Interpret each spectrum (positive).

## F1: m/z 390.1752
161.0596 (100, C10H9O2+), 193.0858 (94, C11H13O3+), 105.0702 (52, C8H9+), 133.0648 (46, C9H9O+), 211.0963 (25, C11H15O4+), 165.0909 (20), 85.0291 (16, C4H5O2+), 228.1228 (11), 115.0545 (9, C9H7+), 107.0497 (8, C7H7O+), 69.0341 (7), 103.0543 (7, C8H7+), 91.0546 (6, C7H7+), 79.0548 (6, C6H7+), 119.0493 (5, C8H7O+), 97.0288 (5), 145.0494 (5, C6H9O4+), 118.0413 (5), 149.0595 (5, C9H9O2+), 180.0870 (4, C6H14NO5+)
Interpretation: Syringin, C17H24O9, [M+NH4]+, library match (level 2). SMILES COc1cc(C=CCO)cc(OC)c1OC1OC(CO)C(O)C(O)C1O Isomers are not excluded. (Organic oxygen compounds > Organooxygen compounds). Energy setting: 27.5.

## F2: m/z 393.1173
147.0438 (100, C9H7O2+), 119.0492 (26, C8H7O+), 91.0546 (12, C7H7+), 197.0805 (6, C10H13O4+), 109.0285 (5, C6H5O2+), 81.0703 (4, C6H9+)
Interpretation: Ion formula probably C19H21O9+. (p = 0.83). Energy setting: 27.5.

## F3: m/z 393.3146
393.3147 (100, C28H41O+ (precursor)), 187.1480 (39, C14H19+), 145.1010 (28, C11H13+), 95.0860 (27, C7H11+), 213.1636 (27, C16H21+), 119.0856 (26, C9H11+), 107.0858 (25, C8H11+), 215.1792 (24, C16H23+), 121.1012 (21, C9H13+), 149.1324 (21, C11H17+), 81.0704 (21, C6H9+), 131.0855 (20, C10H11+), 109.1014 (20, C8H13+), 93.0703 (19, C7H9+), 173.1324 (18, C13H17+), 105.0701 (18, C8H9+), 159.1167 (17, C12H15+), 199.1481 (16, C15H19+), 133.1011 (15, C10H13+), 375.3038 (14, C28H39+ (loss of H2O)), 163.1478 (14, C12H19+), 143.0855 (13, C11H11+)
Interpretation: Composition C28H41O+; not identified further. (p = 0.98). Energy setting: 27.5.

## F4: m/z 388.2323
191.1428 (100, C13H19O+), 133.1011 (69, C10H13+), 163.1480 (36, C12H19+), 121.1012 (26, C9H13+), 173.1324 (22, C13H17+), 107.0857 (21, C8H11+), 181.0493 (18, C9H9O4+), 137.0596 (17, C8H9O2+), 147.1167 (16, C11H15+), 149.1324 (14, C11H17+), 95.0858 (13, C7H11+), 97.0652 (13, C6H9O+), 81.0705 (12, C6H9+), 105.0701 (12, C8H9+), 135.0802 (12, C9H11O+), 167.0701 (12, C9H11O3+), 71.0498 (11, C4H7O+), 93.0703 (11, C7H9+), 209.0804 (10, C11H13O4+), 85.0652 (8, C5H9O+), 119.0855 (8, C9H11+), 109.0651 (8, C7H9O+)
Interpretation: Likely formula C19H30O7 ([M+NH4]+, ion C19H34NO7+). (p = 0.97). Energy setting: 27.5.
Chance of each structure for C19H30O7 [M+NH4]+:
- 16% CC(=O)C=CC1C(C)=CC(OC2OC(CO)C(O)C(O)C2O)CC1(C)C
- 84% something else

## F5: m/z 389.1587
175.0752 (100, C11H11O2+), 131.0491 (95, C9H7O+), 219.1010 (83, C13H15O3+), 181.0492 (76, C9H9O4+), 163.0752 (55, C10H11O2+), 389.1610 (54, C21H25O7+ (precursor)), 209.0805 (53, C11H13O4+), 137.0595 (52, C8H9O2+), 371.1483 (52, C21H23O6+ (loss of H2O)), 103.0544 (48, C8H7+), 207.0649 (47, C11H11O4+), 167.0703 (42, C9H11O3+), 177.0545 (34, C10H9O3+), 339.1225 (31, C20H19O5+ (loss of CH6O2)), 327.1218 (31), 161.0598 (26, C10H9O2+), 55.0186 (26, C3H3O+), 162.0674 (24, C10H10O2+•), 91.0546 (24, C7H7+), 151.0753 (22, C9H11O2+), 277.0856 (21, C18H13O3+), 147.0438 (21, C9H7O2+)
Interpretation: Composition C21H25O7+; not identified further. (p = 1.00). Energy setting: 27.5.

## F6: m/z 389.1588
181.0492 (100, C9H9O4+), 389.1589 (86, C21H25O7+ (precursor)), 209.0806 (65, C11H13O4+), 167.0701 (45, C9H11O3+), 55.0186 (42, C3H3O+), 137.0595 (36, C8H9O2+), 177.0544 (35, C10H9O3+), 131.0492 (21, C9H7O+), 175.0751 (19, C11H11O2+), 371.1480 (17, C21H23O6+ (loss of H2O)), 103.0543 (16, C8H7+), 339.1232 (15, C20H19O5+ (loss of CH6O2)), 149.0596 (13, C9H9O2+), 189.0905 (13, C12H13O2+), 81.0704 (10, C6H9+), 163.0750 (10, C10H11O2+), 129.0695 (9, C10H9+), 107.0495 (9, C7H7O+), 277.0853 (9, C18H13O3+), 157.0646 (8, C11H9O+), 217.0855 (8, C13H13O3+), 121.0647 (8, C8H9O+)
Interpretation: Likely formula C21H24O7 ([M+H]+, ion C21H25O7+). Class: Furanoid lignans. (p = 0.74). Energy setting: 27.5.
Chance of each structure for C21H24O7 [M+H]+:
- 12% Medioresil, COc1cc(C2OCC3C(c4cc(OC)c(O)c(OC)c4)OCC23)ccc1O
- 11% COc1cc(CC2COCC2C(=O)c2cc(OC)c(O)c(OC)c2)ccc1O (in silico)
- 77% something else

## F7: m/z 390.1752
161.0596 (100, C10H9O2+), 166.0862 (84, C9H12NO2+), 193.0858 (78, C11H13O3+), 105.0701 (50, C8H9+), 133.0647 (45, C9H9O+), 138.0912 (37), 152.0703 (33, C8H10NO2+), 124.0757 (17), 107.0494 (14, C7H7O+), 85.0289 (11, C4H5O2+), 184.0966 (10, C9H14NO3+), 115.0542 (9, C9H7+), 105.0338 (8, C7H5O+), 79.0549 (7, C6H7+), 69.0341 (6, C4H5O+), 95.0859 (5, C7H11+), 137.0597 (5, C8H9O2+), 310.1283 (5, C15H20NO6+ (loss of C2H8O3)), 109.0286 (5, C6H5O2+), 228.1231 (5, C11H18NO4+), 81.0703 (4, C6H9+), 91.0545 (4, C7H7+)
Interpretation: Composition C17H28NO9+; not identified further. (p = 1.00). Energy setting: 27.5.

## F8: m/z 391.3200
127.0389 (100, C6H7O3+), 69.0706 (29, C5H9+), 391.3199 (29, C25H43O3+ (precursor)), 83.0860 (22, C6H11+), 183.1014 (17, C10H15O3+), 57.0707 (14, C4H9+), 109.0286 (13, C6H5O2+), 97.1015 (12, C7H13+), 55.0550 (12, C4H7+), 71.0862 (10, C5H11+), 81.0341 (9, C5H5O+), 253.1794 (9, C15H25O3+), 55.0186 (8, C3H3O+), 115.0392 (7, C5H7O3+), 265.1793 (7, C16H25O3+), 95.0859 (7, C7H11+), 111.1171 (7, C8H15+), 197.1169 (7, C11H17O3+), 109.1013 (6, C8H13+), 169.0858 (6, C9H13O3+), 81.0704 (6, C6H9+), 195.1011 (6, C11H15O3+)
Interpretation: Composition C25H43O3+; not identified further. (p = 0.92). Energy setting: 27.5.

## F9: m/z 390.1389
105.0338 (100, C7H5O+), 197.0807 (33, C10H13O4+), 179.0702 (27, C10H11O3+), 161.0598 (7, C10H9O2+), 85.0289 (5, C4H5O2+), 141.0180 (5, C6H5O4+), 193.0855 (4, C11H13O3+)
Interpretation: Likely formula C16H20O10 ([M+NH4]+, ion C16H24NO10+). Class: Organooxygen compounds. (p = 0.96). Energy setting: 27.5.
Chance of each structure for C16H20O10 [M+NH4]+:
- 30% O=C(OCC(O)COC1OC(C(=O)O)C(O)C(O)C1O)c1ccccc1
- 9% O=C(OCC(CO)OC1OC(C(=O)O)C(O)C(O)C1O)c1ccccc1 (in silico)
- 61% something else

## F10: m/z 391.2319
169.1221 (100, C10H17O2+), 161.0595 (83, C10H9O2+), 229.1795 (69, C13H25O3+), 93.0703 (63, C7H9+), 151.1114 (61, C10H15O+), 121.1011 (54, C9H13+), 107.0857 (51, C8H11+), 85.0289 (47, C4H5O2+), 81.0704 (46, C6H9+), 189.0906 (44, C12H13O2+), 207.1012 (44, C12H15O3+), 105.0702 (34, C8H9+), 119.0857 (31, C9H11+), 123.1168 (31, C9H15+), 95.0859 (30, C7H11+), 175.1478 (30, C13H19+), 193.1585 (30, C13H21O+), 149.0231 (28, C8H5O3+), 133.1010 (27, C10H13+), 109.1014 (27, C8H13+), 69.0341 (25, C4H5O+), 67.0549 (24, C5H7+)
Interpretation: Likely formula C19H34O8 ([M+H]+, ion C19H35O8+). (p = 0.91). Energy setting: 27.5.

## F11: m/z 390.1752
161.0596 (100, C10H9O2+), 193.0858 (83, C11H13O3+), 133.0647 (51, C9H9O+), 105.0702 (51, C8H9+), 211.0964 (19, C11H15O4+), 85.0288 (12, C4H5O2+), 115.0543 (11, C9H7+), 91.0546 (7, C7H7+), 119.0491 (6, C8H7O+), 103.0545 (6, C8H7+), 79.0547 (5, C6H7+), 97.0290 (4, C5H5O2+), 228.1232 (4)
Interpretation: [M+NH4]+, C17H24O9, c1(OC2OC(CO)C(O)C(O)C2O)c(OC)cc(C=CCO)cc1OC, Syringin [level 2] Stereochemistry is not determined. (Organic oxygen compounds > Organooxygen compounds). Energy setting: 27.5.

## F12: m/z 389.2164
209.1534 (100, C13H21O2+), 191.1427 (65, C13H19O+), 149.0960 (51, C10H13O+), 107.0858 (40, C8H11+), 121.1012 (29, C9H13+), 95.0859 (26, C7H11+), 109.1014 (25, C8H13+), 93.0703 (23, C7H9+), 163.1481 (22, C12H19+), 133.1010 (21, C10H13+), 81.0704 (19, C6H9+), 173.1325 (18, C13H17+), 151.1115 (17, C10H15O+), 123.0806 (16, C8H11O+), 121.0648 (15, C8H9O+), 149.1324 (15, C11H17+), 105.0701 (15, C8H9+), 85.0289 (13, C4H5O2+), 131.0854 (13, C10H11+), 227.1643 (13, C13H23O3+), 99.0808 (13, C6H11O+), 83.0496 (13, C5H7O+)
Interpretation: Likely formula C19H32O8 ([M+H]+, ion C19H33O8+). Class: Fatty Acyls. (p = 0.98). Energy setting: 27.5.

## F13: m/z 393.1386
113.0235 (100, C5H5O3+), 95.0132 (42, C5H3O2+), 85.0289 (32, C4H5O2+), 127.0390 (17, C6H7O3+), 69.0342 (16, C4H5O+), 257.0653 (15, C11H13O7+), 109.0287 (13, C6H5O2+), 81.0341 (11, C5H5O+), 239.0545 (9), 97.0288 (8, C5H5O2+), 71.0498 (7, C4H7O+), 101.0601 (6, C5H9O2+), 83.0497 (5, C5H7O+)
Interpretation: Likely formula C16H24O11 ([M+H]+, ion C16H25O11+). (p = 0.99). Energy setting: 27.5.

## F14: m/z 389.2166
161.1324 (100, C12H17+), 85.0289 (93, C4H5O2+), 209.1534 (75, C13H21O2+), 133.1011 (72, C10H13+), 119.0857 (55, C9H11+), 191.1430 (47, C13H19O+), 105.0702 (46, C8H9+), 173.1322 (41, C13H17+), 389.2194 (38, C19H33O8+ (precursor)), 93.0702 (38, C7H9+), 127.0391 (35, C6H7O3+), 107.0858 (35, C8H11+), 227.1638 (35, C13H23O3+), 69.0343 (32, C4H5O+), 85.0654 (30, C5H9O+), 179.1428 (29, C12H19O+), 97.0287 (25, C5H5O2+), 131.0853 (24, C10H11+), 95.0860 (24, C7H11+), 121.1011 (24, C9H13+), 95.0496 (24, C6H7O+), 91.0545 (22, C7H7+)
Interpretation: Likely formula C19H32O8 ([M+H]+, ion C19H33O8+). (p = 0.92). Energy setting: 27.5.
Chance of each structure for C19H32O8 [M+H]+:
- 5% Ascleposide E, CC(=O)CCC1C2(C)COC1(C)CC(OC1OC(CO)C(O)C(O)C1O)C2
- 5% CC(=O)CCC1=C(C)C(OC2OC(CO)C(O)C(O)C2O)C(O)CC1(C)C
- 90% something else

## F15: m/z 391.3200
127.0389 (100, C6H7O3+), 69.0706 (38, C5H9+), 391.3205 (38, C25H43O3+ (precursor)), 83.0861 (23, C6H11+), 109.0286 (17, C6H5O2+), 55.0550 (16, C4H7+), 183.1015 (15, C10H15O3+), 57.0706 (13, C4H9+), 97.1016 (12, C7H13+), 95.0858 (11, C7H11+), 71.0862 (10, C5H11+), 81.0705 (10, C6H9+), 81.0340 (9, C5H5O+), 109.1014 (8, C8H13+), 115.0391 (8, C5H7O3+), 149.0233 (8), 253.1787 (7), 55.0186 (6, C3H3O+), 111.1171 (6, C8H15+), 197.1173 (6, C11H17O3+), 85.1017 (6, C6H13+), 169.0866 (6, C9H13O3+)
Interpretation: Composition C25H43O3+; not identified further. (p = 0.92). Energy setting: 27.5.

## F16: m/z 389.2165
209.1534 (100, C13H21O2+), 169.1222 (50, C10H17O2+), 83.0497 (50, C5H7O+), 167.1430 (42, C11H19O+), 251.1641 (30), 107.0857 (27, C8H11+), 109.1014 (27, C8H13+), 227.1638 (27, C13H23O3+), 151.1115 (27, C10H15O+), 55.0550 (20, C4H7+), 85.0290 (19, C4H5O2+), 125.0962 (18, C8H13O+), 83.0860 (14, C6H11+), 81.0704 (13, C6H9+), 99.0446 (12, C5H7O2+), 69.0342 (12, C4H5O+), 121.1015 (11, C9H13+), 123.1172 (10, C9H15+), 93.0704 (10, C7H9+), 133.1012 (10, C10H13+), 97.0649 (8, C6H9O+), 149.1324 (8, C11H17+)
Interpretation: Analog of 3,5,5-Trimethyl-4-[3-(beta-D-glucopyranosyloxy)butyl]-2-cyclohexene-1-one (CC1=CC(=O)CC(C)(C)C1CCC(C)OC1OC(CO)C(O)C(O)C1O); mass difference +15.9949, +O. Formula C19H32O8, [M+H]+. The scaffold is a hypothesis. Energy setting: 27.5.

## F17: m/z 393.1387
113.0235 (100, C5H5O3+), 95.0131 (45, C5H3O2+), 85.0290 (31, C4H5O2+), 127.0390 (20, C6H7O3+), 69.0341 (19, C4H5O+), 393.1384 (18, C16H25O11+ (precursor)), 257.0654 (16, C11H13O7+), 81.0340 (16, C5H5O+), 109.0286 (16, C6H5O2+), 101.0600 (15, C5H9O2+), 137.0806 (13, C5H13O4+), 71.0499 (12, C4H7O+), 239.0542 (12), 83.0497 (9, C5H7O+), 97.0287 (8, C5H5O2+), 113.0601 (5, C6H9O2+), 119.0704 (5, C5H11O3+)
Interpretation: Likely formula C16H24O11 ([M+H]+, ion C16H25O11+). (p = 1.00). Energy setting: 27.5.

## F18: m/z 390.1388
124.0394 (100, C6H6NO2+), 268.0813 (60, C12H14NO6+), 106.0290 (58, C6H4NO+), 250.0708 (22), 81.0341 (20, C5H5O+), 109.0286 (12, C6H5O2+), 85.0290 (11, C4H5O2+), 69.0342 (11, C4H5O+), 78.0344 (11, C5H4N+), 390.1394 (10, C16H24NO10+ (precursor)), 127.0390 (6, C6H7O3+), 96.0448 (5, C5H6NO+), 97.0288 (5, C5H5O2+), 232.0600 (5)
Interpretation: Composition C16H24NO10+; not identified further. (p = 0.99). Energy setting: 27.5.

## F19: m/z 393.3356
127.0389 (100, C6H7O3+), 393.3359 (35, C25H45O3+ (precursor)), 109.0286 (29, C6H5O2+), 57.0707 (21, C4H9+), 71.0862 (18, C5H11+), 81.0341 (12, C5H5O+), 85.1016 (11, C6H13+), 55.0186 (9, C3H3O+), 253.1792 (9, C15H25O3+), 267.1951 (9, C16H27O3+), 239.1639 (9, C14H23O3+), 115.0391 (8, C5H7O3+), 281.2105 (8, C17H29O3+), 183.1014 (7, C10H15O3+), 211.1325 (6, C12H19O3+), 323.2571 (6), 295.2266 (6, C18H31O3+ (loss of C7H14)), 337.2730 (6, C21H37O3+ (loss of C4H8)), 57.0343 (6, C3H5O+), 197.1171 (6, C11H17O3+), 169.0856 (5, C9H13O3+), 225.1483 (5, C13H21O3+)
Interpretation: Composition C25H45O3+; not identified further. (p = 0.99). Energy setting: 27.5.

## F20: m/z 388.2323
191.1428 (100, C13H19O+), 133.1011 (69, C10H13+), 163.1480 (36, C12H19+), 121.1012 (26, C9H13+), 173.1324 (22, C13H17+), 107.0857 (21, C8H11+), 181.0493 (18, C9H9O4+), 137.0596 (17, C8H9O2+), 147.1167 (16, C11H15+), 149.1324 (14, C11H17+), 95.0858 (13, C7H11+), 97.0652 (13, C6H9O+), 81.0705 (12, C6H9+), 105.0701 (12, C8H9+), 135.0802 (12, C9H11O+), 167.0701 (12, C9H11O3+), 71.0498 (11, C4H7O+), 93.0703 (11, C7H9+), 209.0804 (10, C11H13O4+), 85.0652 (8, C5H9O+), 119.0855 (8, C9H11+), 109.0651 (8, C7H9O+)
Interpretation: Likely formula C19H30O7 ([M+NH4]+, ion C19H34NO7+). (p = 0.97). Energy setting: 27.5.
Chance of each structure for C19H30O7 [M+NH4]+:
- 16% CC(=O)C=CC1C(C)=CC(OC2OC(CO)C(O)C(O)C2O)CC1(C)C
- 84% something else

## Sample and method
Organism listed for the study: Quercus aliena var. acutiserrata
Instrument: Q Exactive
Dataset: Reference metabolome of Quercus aliena var. acutiserrata, several tissues, redundant spectra removed
